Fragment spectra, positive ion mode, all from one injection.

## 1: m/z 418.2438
peak_mz 401.217, int 306, ion C20H33O8+ loss of NH3 | peak_mz 383.247, int 101 | peak_mz 365.211, int 35 | peak_mz 337.216, int 33 | peak_mz 329.158, int 124, ion C16H25O7+ loss of C4H11NO | peak_mz 311.149, int 40 | peak_mz 269.189, int 32 | peak_mz 255.158, int 64, ion C14H23O4+ | peak_mz 229.142, int 96, ion C12H21O4+ | peak_mz 201.112, int 999, ion C10H17O4+ | peak_mz 183.101, int 235, ion C10H15O3+ | peak_mz 173.117, int 44, ion C9H17O3+ | peak_mz 157.101, int 34 | peak_mz 155.107, int 34 | peak_mz 149.096, int 32 | peak_mz 147.116, int 31 | peak_mz 147.065, int 314, ion C6H11O4+ | peak_mz 145.101, int 45, ion C11H13+ | peak_mz 143.085, int 35 | peak_mz 135.080, int 34 | peak_mz 129.054, int 458, ion C6H9O3+ | peak_mz 126.127, int 72 | peak_mz 121.101, int 46 | peak_mz 119.085, int 52, ion C9H11+ | peak_mz 111.044, int 359, ion C6H7O2+ | peak_mz 109.101, int 137, ion C8H13+ | peak_mz 109.065, int 38 | peak_mz 107.086, int 51, ion C8H11+ | peak_mz 105.070, int 33 | peak_mz 101.060, int 170, ion C5H9O2+ | peak_mz 97.064, int 29 | peak_mz 95.085, int 46, ion C7H11+ | peak_mz 93.070, int 31 | peak_mz 85.065, int 31 | peak_mz 83.049, int 38 | peak_mz 81.070, int 41, ion C6H9+
-> The ion is C20H36NO8+. Confidence 1.00. Elutes at 570 s.

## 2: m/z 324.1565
peak_mz 324.157, int 616, ion precursor | peak_mz 307.247, int 599 | peak_mz 307.190, int 534 | peak_mz 289.215, int 155 | peak_mz 289.179, int 543 | peak_mz 275.164, int 89, ion C17H23O3+ loss of CNNa | peak_mz 271.205, int 86 | peak_mz 271.169, int 132, ion C18H23O2+ loss of NNaO | peak_mz 261.184, int 186 | peak_mz 247.170, int 92, ion C16H23O2+ loss of C2NNaO | peak_mz 243.173, int 98, ion C17H23O+ loss of CNNaO2 | peak_mz 205.121, int 78, ion C13H17O2+ | peak_mz 201.185, int 92 | peak_mz 195.123, int 320 | peak_mz 191.106, int 101, ion C12H15O2+ | peak_mz 177.112, int 134 | peak_mz 173.132, int 81, ion C13H17+ | peak_mz 167.070, int 230, ion C9H11O3+ | peak_mz 159.117, int 90, ion C12H15+ | peak_mz 155.106, int 195, ion C9H15O2+ | peak_mz 151.075, int 107, ion C9H11O2+ | peak_mz 147.116, int 92, ion C11H15+ | peak_mz 145.101, int 102, ion C11H13+ | peak_mz 133.086, int 488 | peak_mz 131.085, int 92, ion C10H11+ | peak_mz 123.080, int 92, ion C8H11O+ | peak_mz 121.101, int 162 | peak_mz 109.101, int 110, ion C8H13+ | peak_mz 109.065, int 88, ion C7H9O+ | peak_mz 107.085, int 100, ion C8H11+ | peak_mz 107.070, int 78, ion C4H11O3+ | peak_mz 105.070, int 109, ion C8H9+ | peak_mz 95.085, int 155, ion C7H11+ | peak_mz 89.060, int 999 | peak_mz 85.065, int 94, ion C5H9O+ | peak_mz 81.070, int 80, ion C6H9+
-> The ion is C18H23NNaO3+. Another ion of the same compound would help confirm this. Confidence 0.97. Elutes at 573 s.

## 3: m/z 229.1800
peak_mz 211.148, int 97 | peak_mz 211.111, int 118 | peak_mz 201.127, int 62 | peak_mz 197.153, int 999, ion C12H21O2+ loss of CH4O | peak_mz 187.111, int 87 | peak_mz 185.132, int 39 | peak_mz 183.117, int 103 | peak_mz 173.132, int 69 | peak_mz 171.117, int 68 | peak_mz 169.158, int 181, ion C11H21O+ loss of C2H4O2 | peak_mz 169.101, int 85 | peak_mz 159.116, int 67, ion C12H15+ loss of CH10O3 | peak_mz 159.080, int 35 | peak_mz 157.101, int 36 | peak_mz 155.143, int 941, ion C10H19O+ loss of C3H6O2 | peak_mz 155.085, int 65 | peak_mz 151.148, int 73, ion C11H19+ loss of C2H6O3 | peak_mz 147.116, int 33 | peak_mz 147.080, int 33 | peak_mz 145.101, int 80, ion C11H13+ loss of C2H12O3 | peak_mz 143.085, int 33 | peak_mz 141.091, int 718, ion C8H13O2+ loss of C5H12O | peak_mz 139.111, int 36 | peak_mz 137.132, int 418, ion C10H17+ loss of C3H8O3 | peak_mz 133.100, int 74, ion C10H13+ loss of C3H12O3 | peak_mz 131.085, int 33 | peak_mz 123.080, int 367, ion C8H11O+ | peak_mz 119.085, int 82, ion C9H11+ | peak_mz 109.101, int 119, ion C8H13+ | peak_mz 105.070, int 70, ion C8H9+ | peak_mz 99.080, int 29 | peak_mz 95.085, int 430, ion C7H11+ | peak_mz 93.070, int 35 | peak_mz 91.054, int 34 | peak_mz 83.085, int 110, ion C6H11+ | peak_mz 81.070, int 135, ion C6H9+
-> C13H25O3+; most likely C13H24O3 as [M+H]+. No structure assigned. Confidence 0.96. Elutes at 574 s.

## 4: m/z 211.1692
peak_mz 211.169, int 317, ion precursor | peak_mz 193.159, int 367, ion C13H21O+ loss of H2O | peak_mz 193.122, int 158 | peak_mz 193.086, int 112 | peak_mz 183.117, int 171 | peak_mz 175.148, int 911, ion C13H19+ loss of 2 H2O | peak_mz 169.101, int 159 | peak_mz 165.091, int 152 | peak_mz 151.148, int 201, ion C11H19+ loss of C2H4O2 | peak_mz 151.112, int 209, ion C10H15O+ loss of C3H8O | peak_mz 151.075, int 127 | peak_mz 149.132, int 150, ion C11H17+ loss of C2H6O2 | peak_mz 147.117, int 205, ion C11H15+ loss of C2H8O2 | peak_mz 137.096, int 227, ion C9H13O+ loss of C4H10O | peak_mz 135.117, int 195, ion C10H15+ loss of C3H8O2 | peak_mz 133.101, int 569, ion C10H13+ loss of C3H10O2 | peak_mz 125.096, int 191, ion C8H13O+ loss of C5H10O | peak_mz 123.117, int 121, ion C9H15+ loss of C4H8O2 | peak_mz 123.080, int 224, ion C8H11O+ loss of C5H12O | peak_mz 121.101, int 157 | peak_mz 119.085, int 462 | peak_mz 111.080, int 180, ion C7H11O+ | peak_mz 109.101, int 705, ion C8H13+ | peak_mz 107.086, int 224, ion C8H11+ | peak_mz 105.070, int 262, ion C8H9+ | peak_mz 99.080, int 117, ion C6H11O+ | peak_mz 99.044, int 140, ion C5H7O2+ | peak_mz 97.101, int 291, ion C7H13+ | peak_mz 97.065, int 207, ion C6H9O+ | peak_mz 95.085, int 999, ion C7H11+ | peak_mz 93.070, int 337, ion C7H9+ | peak_mz 91.054, int 163, ion C7H7+ | peak_mz 85.065, int 192, ion C5H9O+ | peak_mz 83.085, int 402, ion C6H11+ | peak_mz 81.070, int 641, ion C6H9+ | peak_mz 79.054, int 152, ion C6H7+
-> The ion is C13H23O2+. Confidence 1.00. Elutes at 559 s.

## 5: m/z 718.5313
peak_mz 447.344, int 69 | peak_mz 277.200, int 45, ion C14H29O5+ | peak_mz 233.174, int 77, ion C12H25O4+ | peak_mz 230.247, int 95, ion C14H32NO+ | peak_mz 219.158, int 128, ion C11H23O4+ | peak_mz 184.073, int 48 | peak_mz 175.133, int 342, ion C9H19O3+ | peak_mz 161.117, int 360, ion C8H17O3+ | peak_mz 117.091, int 999, ion C6H13O2+ | peak_mz 115.075, int 243, ion C6H11O2+ | peak_mz 103.075, int 777, ion C5H11O2+ | peak_mz 101.096, int 91, ion C6H13O+ | peak_mz 101.060, int 159, ion C5H9O2+ | peak_mz 99.080, int 77, ion C6H11O+ | peak_mz 97.065, int 60, ion C6H9O+ | peak_mz 87.044, int 53, ion C4H7O2+ | peak_mz 81.070, int 21
-> C35H76NO13+; most likely C35H72O13 as [M+NH4]+. No structure assigned. Confidence 0.90. Elutes at 568 s.
Structure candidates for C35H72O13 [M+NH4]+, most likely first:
CC(O)COC(C)COC(C)COC(C)COC(C)COC(C)COC(C)COC(C)COC(C)COC(C)COC(C)COCCO (in silico) (13%)
CC(CO)OCC(C)OCC(C)OCC(C)OCC(C)OCC(C)OCC(C)OCC(C)OCC(C)OCC(C)OCC(C)OCCO (in silico) (5%)
not listed (82%)
